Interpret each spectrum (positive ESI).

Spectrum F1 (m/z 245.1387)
mz:55.0548 int:18 = C4H7+
mz:57.0340 int:15 = C3H5O+
mz:67.0546 int:12 = C5H7+
mz:79.0545 int:7 = C6H7+
mz:81.0701 int:7 = C6H9+
mz:83.0857 int:26 = C6H11+
mz:97.1012 int:87 = C7H13+
mz:107.0856 int:21 = C8H11+
mz:125.0962 int:100 = C8H13O+
mz:135.0805 int:9 = C9H11O+
mz:153.0911 int:7 = C9H13O2+ (C3H8O3 lost)
mz:171.1016 int:15 = C9H15O3+ (C3H6O2 lost)
mz:189.1122 int:80 = C9H17O4+ (C3H4O lost)
mz:245.1384 int:65 = C12H21O5+ precursor
-> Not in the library, but it fragments like Diethyl 2-methyl-3-oxosuccinate (CCOC(=O)C(=O)C(C)C(=O)OCC) offset by +42.0470 = +C3H6. Likely C12H20O5, observed as [M+H]+. The formula is firmer than the structure. Elutes at 170 s.

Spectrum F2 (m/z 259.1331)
mz:67.0547 int:4 = C5H7+
mz:91.0544 int:8 = C7H7+
mz:105.0700 int:5 = C8H9+
mz:107.0492 int:4 = C7H7O+
mz:115.0542 int:5 = C9H7+
mz:117.0700 int:42 = C9H9+
mz:129.0699 int:6 = C10H9+
mz:131.0493 int:22 = C9H7O+
mz:131.0857 int:9 = C10H11+
mz:135.0441 int:23 = C8H7O2+
mz:144.0571 int:6 = C10H8O+•
mz:145.0650 int:6 = C10H9O+
mz:241.1224 int:11 = C16H17O2+ (H2O lost)
mz:259.1331 int:100 = C16H19O3+ precursor
-> Composition C16H19O3+; not identified further. Elutes at 217 s.

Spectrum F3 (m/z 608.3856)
mz:87.0442 int:12 = C4H7O2+
mz:89.0599 int:100 = C4H9O2+
mz:131.0704 int:4
mz:133.0860 int:58 = C6H13O3+
mz:177.1123 int:15 = C8H17O4+
-> Level 3: C26H54O14 | [M+NH4]+ | HO-PEG13-OH or isomer | C(COCCOCCOCCOCCO)OCCOCCOCCOCCOCCOCCOCCOCCO. Elutes at 167 s.

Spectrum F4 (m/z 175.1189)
mz:60.0561 int:74
mz:70.0655 int:100 = C4H8N+
mz:72.0811 int:8 = C4H10N+
mz:112.0757 int:8
mz:112.0870 int:8 = C5H10N3+ (CH5NO2 lost)
mz:115.0868 int:3 = C5H11N2O+ (CH4N2O lost)
mz:116.0707 int:72 = C5H10NO2+ (piece *CCCC(N)C(=O)O)
mz:130.0975 int:27 = C5H12N3O+ (CH3NO lost)
mz:147.0508 int:4
mz:156.9748 int:4
mz:157.1087 int:5 = C6H13N4O+ (H2O lost)
mz:158.0926 int:24 = C6H12N3O2+ (NH3 lost)
mz:175.1191 int:99 = C6H15N4O2+ precursor
-> [M+H]+ of Arginine (C6H14N4O2); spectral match. N=C(N)NCCCC(N)C(=O)O. Belongs to Organic acids and derivatives > Carboxylic acids and derivatives. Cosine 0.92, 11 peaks. Elutes at 23 s.

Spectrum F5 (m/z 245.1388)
mz:55.0548 int:21 = C4H7+
mz:57.0340 int:18 = C3H5O+
mz:67.0547 int:14 = C5H7+
mz:69.0339 int:7 = C4H5O+
mz:79.0545 int:7 = C6H7+
mz:83.0858 int:25 = C6H11+
mz:97.1013 int:83 = C7H13+
mz:107.0856 int:23 = C8H11+
mz:125.0962 int:100 = C8H13O+
mz:135.0804 int:13 = C9H11O+
mz:153.0914 int:8 = C9H13O2+ (C3H8O3 lost)
mz:171.1020 int:16 = C9H15O3+ (C3H6O2 lost)
mz:189.1122 int:88 = C9H17O4+ (C3H4O lost)
mz:245.1376 int:61 = C12H21O5+ precursor
-> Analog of Diethyl 2-methyl-3-oxosuccinate (CCOC(=O)C(=O)C(C)C(=O)OCC); mass difference +42.0470, +C3H6. Formula C12H20O5, [M+H]+. The formula is firmer than the structure. Elutes at 237 s.

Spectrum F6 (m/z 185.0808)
mz:110.0362 int:6
mz:125.0596 int:41 = C7H9O2+ (C2H4O2 lost)
mz:139.0388 int:4 = C7H7O3+ (C2H6O lost)
mz:153.0546 int:100 = C8H9O3+ (CH4O lost)
mz:154.0623 int:29 = C8H10O3+•
mz:170.0573 int:6
mz:185.0808 int:41 = C9H13O4+ precursor
-> C9H12O4, seen as [M+H]+. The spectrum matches 3,4,5-Trimethoxyphenol, COc1cc(O)cc(OC)c1OC (MSI level 2). Belongs to Phenols. Elutes at 124 s.

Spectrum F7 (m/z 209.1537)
mz:71.0495 int:47 = C4H7O+
mz:93.0700 int:19 = C7H9+
mz:99.0441 int:34 = C5H7O2+
mz:107.0855 int:20 = C8H11+
mz:109.0648 int:16 = C7H9O+
mz:121.1012 int:23 = C9H13+ (C4H8O2 lost)
mz:123.0805 int:100 = C8H11O+ (C5H10O lost)
mz:133.1012 int:36 = C10H13+ (C3H8O2 lost)
mz:149.1326 int:24 = C11H17+ (C2H4O2 lost)
mz:151.1119 int:93 = C10H15O+ (C3H6O lost)
mz:167.1432 int:20 = C11H19O+ (C2H2O lost)
mz:173.1326 int:19 = C13H17+ (2 H2O lost)
mz:191.1429 int:24 = C13H19O+ (H2O lost)
mz:209.1528 int:57 = C13H21O2+ precursor
-> Composition C13H21O2+; not identified further. Elutes at 155 s.

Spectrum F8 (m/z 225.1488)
mz:55.0548 int:6 = C4H7+
mz:71.0495 int:25 = C4H7O+
mz:85.0650 int:88 = C5H9O+
mz:95.0856 int:9 = C7H11+
mz:107.0856 int:11 = C8H11+
mz:123.0805 int:32 = C8H11O+
mz:140.0832 int:22
mz:147.1170 int:8 = C11H15+ (C2H6O3 lost)
mz:149.0963 int:6 = C10H13O+ (C3H8O2 lost)
mz:155.1067 int:100 = C9H15O2+ (C4H6O lost)
mz:175.1116 int:6 = C12H15O+ (CH6O2 lost)
mz:193.1222 int:6 = C12H17O2+ (CH4O lost)
mz:207.1380 int:23 = C13H19O2+ (H2O lost)
mz:225.1485 int:97 = C13H21O3+ precursor
-> Composition C13H21O3+; not identified further. Elutes at 204 s.

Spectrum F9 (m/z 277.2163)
mz:67.0546 int:20 = C5H7+
mz:79.0544 int:21 = C6H7+
mz:81.0701 int:27 = C6H9+
mz:93.0699 int:40 = C7H9+
mz:95.0855 int:20 = C7H11+
mz:105.0699 int:12 = C8H9+
mz:107.0855 int:30 = C8H11+
mz:109.1012 int:14 = C8H13+
mz:121.1012 int:22 = C9H13+
mz:135.1168 int:25 = C10H15+
mz:147.1168 int:12 = C11H15+
mz:149.1326 int:18 = C11H17+
mz:259.2057 int:12 = C18H27O+ (H2O lost)
mz:277.2163 int:100 = C18H29O2+ precursor
-> Composition C18H29O2+; not identified further. Elutes at 229 s.

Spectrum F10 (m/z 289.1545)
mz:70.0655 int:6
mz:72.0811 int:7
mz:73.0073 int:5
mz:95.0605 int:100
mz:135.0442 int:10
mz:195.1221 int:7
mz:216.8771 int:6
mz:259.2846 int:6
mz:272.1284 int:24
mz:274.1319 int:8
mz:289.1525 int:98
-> Not annotated. Elutes at 44 s.

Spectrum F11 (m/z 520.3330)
mz:87.0442 int:8 = C4H7O2+
mz:89.0598 int:100 = C4H9O2+ (piece *CCOCCO)
mz:131.0703 int:3 = C6H11O3+
mz:133.0860 int:60 = C6H13O3+ (piece *CCOCCOCCO)
mz:177.1122 int:16 = C8H17O4+ (piece *CCOCCOCCOCCO)
mz:503.3065 int:5 = C22H47O12+ (NH3 lost)
-> Level 2: undecaethylene glycol | C22H46O12 | [M+NH4]+ | OCCOCCOCCOCCOCCOCCOCCOCCOCCOCCOCCO. Elutes at 157 s.

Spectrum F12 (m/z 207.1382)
mz:71.0495 int:9 = C4H7O+
mz:93.0700 int:8 = C7H9+
mz:105.0700 int:9 = C8H9+
mz:107.0857 int:13 = C8H11+
mz:109.0649 int:9 = C7H9O+ (C6H10O lost)
mz:119.0856 int:12 = C9H11+ (C4H8O2 lost)
mz:123.0805 int:8 = C8H11O+ (C5H8O lost)
mz:147.0804 int:10 = C10H11O+ (C3H8O lost)
mz:147.1169 int:23 = C11H15+ (C2H4O2 lost)
mz:149.0962 int:34 = C10H13O+ (C3H6O lost)
mz:161.1326 int:11 = C12H17+ (CH2O2 lost)
mz:165.1275 int:11 = C11H17O+ (C2H2O lost)
mz:189.1275 int:24 = C13H17O+ (H2O lost)
mz:207.1380 int:100 = C13H19O2+ precursor
-> Composition C13H19O2+; not identified further. Elutes at 161 s.

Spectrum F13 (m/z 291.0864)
mz:123.0442 int:53 = C7H7O2+
mz:139.0391 int:100 = C7H7O3+
mz:147.0442 int:19 = C9H7O2+
mz:161.0599 int:5 = C10H9O2+
mz:165.0549 int:18 = C9H9O3+
mz:207.0654 int:10 = C11H11O4+ (C4H4O2 lost)
mz:291.0865 int:6 = C15H15O6+ precursor
-> epicatechin, C15H14O6, [M+H]+, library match (level 2). SMILES Oc1cc(O)c2c(c1)OC(c1ccc(O)c(O)c1)C(O)C2 Alternative with the same formula: 3`,4,4`,5,7-Pentahydroxyflavan (Oc1cc(O)c2c(c1)OC(c1ccc(O)c(O)c1)CC2O). Elutes at 72 s.

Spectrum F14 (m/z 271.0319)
mz:68.0498 int:3
mz:92.0494 int:16 = C6H6N+ (piece *c1ccc(N)cc1)
mz:108.0443 int:33 = C6H6NO+
mz:110.0600 int:3 = C6H8NO+
mz:116.0276 int:3 = C3H6N3S+
mz:156.0113 int:100 = C6H6NO2S+ (piece *S(=O)(=O)c1ccc(N)cc1)
mz:271.0317 int:10 = C9H11N4O2S2+ precursor
-> C9H10N4O2S2, seen as [M+H]+. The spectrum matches sulfamethizole, s1c(C)nnc1NS(=O)(=O)c1ccc(N)cc1 (MSI level 2). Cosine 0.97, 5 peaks. Elutes at 133 s.

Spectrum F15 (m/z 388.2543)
mz:87.0442 int:4
mz:89.0598 int:100 = C4H9O2+ (piece *CCOCCO)
mz:133.0859 int:60 = C6H13O3+ (piece *CCOCCOCCO)
mz:177.1122 int:18 = C8H17O4+ (piece *CCOCCOCCOCCO)
mz:371.2278 int:19 = C16H35O9+ (NH3 lost)
-> C16H34O9, seen as [M+NH4]+; assigned to Octaethylene glycol, OCCOCCOCCOCCOCCOCCOCCOCCO. Elutes at 137 s.
Chance of each structure for C16H34O9 [M+NH4]+: Octaethylene glycol, OCCOCCOCCOCCOCCOCCOCCOCCO 91%; not listed 9%

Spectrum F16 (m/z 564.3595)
mz:87.0442 int:10 = C4H7O2+
mz:89.0598 int:100 = C4H9O2+ (piece *CCOCCO)
mz:131.0703 int:3 = C6H11O3+
mz:133.0859 int:58 = C6H13O3+ (piece *CCOCCOCCO)
mz:177.1122 int:16 = C8H17O4+ (piece *CCOCCOCCOCCO)
-> Putatively dodecaethylene glycol (C24H50O13, [M+NH4]+): OCCOCCOCCOCCOCCOCCOCCOCCOCCOCCOCCOCCO. Elutes at 162 s.

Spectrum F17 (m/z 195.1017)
mz:79.0545 int:5 = C6H7+
mz:91.0541 int:4
mz:95.0493 int:4
mz:103.0543 int:5 = C8H7+ (C3H8O3 lost)
mz:105.0700 int:8 = C8H9+ (C3H6O3 lost)
mz:107.0492 int:100 = C7H7O+ (C4H8O2 lost)
mz:107.0855 int:5 = C8H11+ (C3H4O3 lost)
mz:115.0543 int:4
mz:135.0805 int:42 = C9H11O+ (C2H4O2 lost)
mz:154.0625 int:7
mz:163.0755 int:69 = C10H11O2+ (CH4O lost)
mz:167.0704 int:53 = C9H11O3+ (C2H4 lost)
mz:180.0782 int:10
mz:195.1016 int:74 = C11H15O3+ precursor
-> Composition C11H15O3+; not identified further. Elutes at 155 s.
Chance of each structure for C11H14O3 [M+H]+: 2,6-Dimethoxy-4-(1-propenyl)phenol, CC=Cc1cc(OC)c(O)c(OC)c1 16%; not listed 84%

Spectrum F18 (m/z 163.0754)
mz:91.0542 int:4
mz:105.0336 int:100 = C7H5O+ (C3H6O lost)
mz:107.0492 int:14 = C7H7O+ (C3H4O lost)
mz:135.0806 int:8 = C9H11O+ (CO lost)
mz:139.9823 int:5
mz:163.0755 int:43 = C10H11O2+ precursor
-> Composition C10H11O2+; not identified further. Elutes at 122 s.
Chance of each structure for C10H10O2 [M+H]+: Allyl benzoate, C=CCOC(=O)c1ccccc1 26%; Benzoylacetone, CC(=O)CC(=O)c1ccccc1 10%; cyclopropyl benzoate, O=C(OC1CC1)c1ccccc1 6%; not listed 58%

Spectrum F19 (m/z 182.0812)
mz:82.0653 int:6
mz:87.0442 int:22
mz:91.0543 int:6 = C7H7+ (C2H5NO3 lost)
mz:96.0444 int:23
mz:119.0492 int:19 = C8H7O+ (CH5NO2 lost)
mz:123.0441 int:35 = C7H7O2+ (C2H5NO lost)
mz:124.0758 int:9
mz:136.0758 int:100 = C8H10NO+ (CH2O2 lost)
mz:147.0441 int:18 = C9H7O2+ (H2O + NH3 lost)
mz:164.0707 int:10
mz:164.1071 int:6
mz:165.0547 int:38 = C9H9O3+ (NH3 lost)
mz:176.9837 int:4
mz:182.0812 int:44 = C9H12NO3+ precursor
-> C9H11NO3, [M+H]+: Tyrosine or an isomer (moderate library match). NC(Cc1ccc(O)cc1)C(=O)O. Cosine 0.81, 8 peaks. Elutes at 23 s.

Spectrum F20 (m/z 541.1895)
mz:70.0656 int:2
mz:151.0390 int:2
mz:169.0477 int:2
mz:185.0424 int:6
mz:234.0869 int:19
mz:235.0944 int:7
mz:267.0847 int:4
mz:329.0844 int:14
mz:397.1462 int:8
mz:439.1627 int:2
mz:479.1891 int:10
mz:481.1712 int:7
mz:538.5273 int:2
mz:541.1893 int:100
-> Not annotated. Elutes at 149 s.

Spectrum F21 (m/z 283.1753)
mz:89.0599 int:100 = C4H9O2+ (piece *CCOCCO)
mz:133.0860 int:39 = C6H13O3+ (piece *CCOCCOCCO)
mz:177.1123 int:9 = C8H17O4+ (piece *CCOCCOCCOCCO)
mz:225.1103 int:5
mz:265.1406 int:4
-> [M+H]+ of Hexaethylene glycol (C12H26O7); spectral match. OCCOCCOCCOCCOCCOCCO. Elutes at 93 s.

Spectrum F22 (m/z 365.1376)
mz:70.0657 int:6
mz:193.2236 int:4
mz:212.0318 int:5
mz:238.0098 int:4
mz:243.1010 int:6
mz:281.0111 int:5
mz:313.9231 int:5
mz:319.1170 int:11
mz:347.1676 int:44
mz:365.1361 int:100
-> Unassigned. Elutes at 111 s.

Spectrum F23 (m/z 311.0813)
mz:68.0499 int:3
mz:92.0495 int:14 = C6H6N+ (piece *c1ccc(N)cc1)
mz:108.0445 int:30 = C6H6NO+
mz:154.0613 int:3 = C6H8N3O2+ (piece *Nc1cc(OC)nc(OC)n1)
mz:155.0690 int:5
mz:156.0115 int:61 = C6H6NO2S+ (piece *S(=O)(=O)c1ccc(N)cc1)
mz:156.0770 int:78 = C6H10N3O2+ (piece *Nc1cc(OC)nc(OC)n1)
mz:173.0584 int:3
mz:218.0232 int:11 = C6H8N3O4S+ (piece *S(=O)(=O)Nc1cc(OC)nc(OC)n1)
mz:230.0799 int:2
mz:236.0336 int:4
mz:245.1036 int:16 = C12H13N4O2+ (H2O2S lost)
mz:311.0811 int:100 = C12H15N4O4S+ precursor
-> [M+H]+ of Sulfadimethoxine (C12H14N4O4S); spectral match. COc1cc(NS(=O)(=O)c2ccc(N)cc2)nc(OC)n1. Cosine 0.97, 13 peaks. Elutes at 193 s.

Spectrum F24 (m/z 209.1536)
mz:71.0495 int:55 = C4H7O+
mz:85.0649 int:20 = C5H9O+
mz:93.0700 int:23 = C7H9+
mz:99.0441 int:61 = C5H7O2+
mz:107.0856 int:23 = C8H11+
mz:109.0649 int:18 = C7H9O+
mz:121.1013 int:21 = C9H13+ (C4H8O2 lost)
mz:123.0805 int:90 = C8H11O+ (C5H10O lost)
mz:133.1012 int:55 = C10H13+ (C3H8O2 lost)
mz:149.1326 int:20 = C11H17+ (C2H4O2 lost)
mz:151.1119 int:100 = C10H15O+ (C3H6O lost)
mz:173.1326 int:24 = C13H17+ (2 H2O lost)
mz:191.1428 int:22 = C13H19O+ (H2O lost)
mz:209.1526 int:47 = C13H21O2+ precursor
-> Composition C13H21O2+; not identified further. Elutes at 230 s.

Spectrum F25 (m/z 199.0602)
mz:95.0492 int:22 = C6H7O+
mz:123.0442 int:17 = C7H7O2+ (C2H4O3 lost)
mz:140.0469 int:100 = C7H8O3+•
mz:155.0704 int:24 = C8H11O3+ (CO2 lost)
mz:181.0498 int:6 = C9H9O4+ (H2O lost)
-> [M+H]+ of Syringic acid (C9H10O5); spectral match. Oc1c(OC)cc(C(=O)O)cc1OC. (Benzenoids / Benzene and substituted derivatives). Elutes at 166 s.

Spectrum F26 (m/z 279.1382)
mz:81.0700 int:84 = C6H9+
mz:93.0700 int:97 = C7H9+
mz:95.0859 int:63 = C7H11+
mz:105.0700 int:89 = C8H9+
mz:107.0857 int:78 = C8H11+
mz:109.0648 int:92 = C7H9O+
mz:111.0807 int:82 = C7H11O+
mz:119.0856 int:64 = C9H11+
mz:133.1015 int:83 = C10H13+
mz:135.0804 int:90 = C9H11O+
mz:175.1124 int:75 = C12H15O+
mz:223.0754 int:100 = C15H11O2+ (C4H8 lost)
mz:237.0917 int:90 = C16H13O2+ (C3H6 lost)
mz:261.1848 int:77
-> Composition C19H19O2+; not identified further. Elutes at 184 s.

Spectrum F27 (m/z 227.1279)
mz:55.0548 int:12 = C4H7+
mz:67.0546 int:14 = C5H7+
mz:81.0701 int:7 = C6H9+
mz:83.0857 int:10 = C6H11+
mz:93.0701 int:7 = C7H9+
mz:97.1013 int:40 = C7H13+
mz:107.0856 int:15 = C8H11+
mz:109.1013 int:12 = C8H13+
mz:125.0962 int:51 = C8H13O+
mz:135.0804 int:7 = C9H11O+ (C3H8O3 lost)
mz:149.0235 int:11
mz:171.1017 int:7 = C9H15O3+ (C3H4O lost)
mz:189.1122 int:29 = C9H17O4+ (C3H2 lost)
mz:227.1277 int:100 = C12H19O4+ precursor
-> Composition C12H19O4+; not identified further. Elutes at 237 s.

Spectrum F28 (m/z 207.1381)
mz:81.0701 int:9 = C6H9+
mz:85.0286 int:77 = C4H5O2+
mz:107.0856 int:11 = C8H11+
mz:109.1013 int:18 = C8H13+ (C5H6O2 lost)
mz:119.0855 int:10 = C9H11+ (C4H8O2 lost)
mz:121.1012 int:13 = C9H13+ (C4H6O2 lost)
mz:123.1169 int:83 = C9H15+ (C4H4O2 lost)
mz:125.0599 int:11 = C7H9O2+ (C6H10 lost)
mz:147.0806 int:10 = C10H11O+ (C3H8O lost)
mz:147.1169 int:16 = C11H15+ (C2H4O2 lost)
mz:149.0963 int:45 = C10H13O+ (C3H6O lost)
mz:165.1276 int:11 = C11H17O+ (C2H2O lost)
mz:189.1270 int:19 = C13H17O+ (H2O lost)
mz:207.1374 int:100 = C13H19O2+ precursor
-> Composition C13H19O2+; not identified further. Elutes at 128 s.

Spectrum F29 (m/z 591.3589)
mz:87.0442 int:12 = C4H7O2+
mz:89.0598 int:100 = C4H9O2+ (piece *CCOCCO)
mz:131.0703 int:3 = C6H11O3+
mz:133.0860 int:52 = C6H13O3+ (piece *CCOCCOCCO)
mz:177.1124 int:10 = C8H17O4+ (piece *CCOCCOCCOCCO)
-> Neutral formula C26H54O14 ([M+H]+); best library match HO-PEG13-OH, SMILES OCCOCCOCCOCCOCCOCCOCCOCCOCCOCCOCCOCCOCCO. Elutes at 167 s.

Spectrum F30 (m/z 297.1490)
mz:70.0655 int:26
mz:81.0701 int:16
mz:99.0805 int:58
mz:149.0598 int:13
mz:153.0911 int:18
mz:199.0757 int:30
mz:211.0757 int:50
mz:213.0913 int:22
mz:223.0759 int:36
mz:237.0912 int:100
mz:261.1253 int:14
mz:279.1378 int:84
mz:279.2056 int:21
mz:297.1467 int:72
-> Unassigned. Elutes at 169 s.

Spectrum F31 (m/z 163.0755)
mz:62.9904 int:3
mz:95.0604 int:4
mz:105.0336 int:100 = C7H5O+ (C3H6O lost)
mz:135.0807 int:6 = C9H11O+ (CO lost)
mz:147.9759 int:6
mz:163.0753 int:33 = C10H11O2+ precursor
-> Composition C10H11O2+; not identified further. Elutes at 33 s.
Chance of each structure for C10H10O2 [M+H]+: Allyl benzoate, C=CCOC(=O)c1ccccc1 20%; Benzoylacetone, CC(=O)CC(=O)c1ccccc1 10%; cyclopropyl benzoate, O=C(OC1CC1)c1ccccc1 6%; not listed 64%

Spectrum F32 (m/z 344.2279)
mz:89.0598 int:100 = C4H9O2+ (piece *CCOCCO)
mz:133.0860 int:67 = C6H13O3+ (piece *CCOCCOCCO)
mz:177.1122 int:16 = C8H17O4+ (piece *CCOCCOCCOCCO)
mz:327.2016 int:31 = C14H31O8+ (NH3 lost)
-> C14H30O8, seen as [M+NH4]+; assigned to heptaethylene glycol, OCCOCCOCCOCCOCCOCCOCCO. Class: Organooxygen compounds. Elutes at 126 s.
Chance of each structure for C14H30O8 [M+NH4]+: heptaethylene glycol, OCCOCCOCCOCCOCCOCCOCCO 96%; not listed 4%

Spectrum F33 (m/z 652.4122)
mz:87.0443 int:14 = C4H7O2+
mz:89.0599 int:100 = C4H9O2+
mz:131.0704 int:4 = C6H11O3+
mz:133.0860 int:59 = C6H13O3+
mz:177.1124 int:15 = C8H17O4+
-> Level 3: C28H58O15 | [M+NH4]+ | HO-PEG14-OH or isomer | OCCOCCOCCOCCOCCOCCOCCOCCOCCOCCOCCOCCOCCOCCO. Elutes at 170 s.

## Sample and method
Organism or sample type: Homo sapiens
Instrument: Q Exactive
Preparation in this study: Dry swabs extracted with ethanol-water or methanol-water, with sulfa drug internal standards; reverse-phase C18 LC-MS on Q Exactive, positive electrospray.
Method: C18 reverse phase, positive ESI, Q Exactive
Treatment: bacteriophage therapy with antibiotics
Material: saliva swab
Extract: methanol-water (4:1)
Clinical group: Staphylococcus aureus device infection
Time: day 24
Dataset: Bacteriophage
Tags: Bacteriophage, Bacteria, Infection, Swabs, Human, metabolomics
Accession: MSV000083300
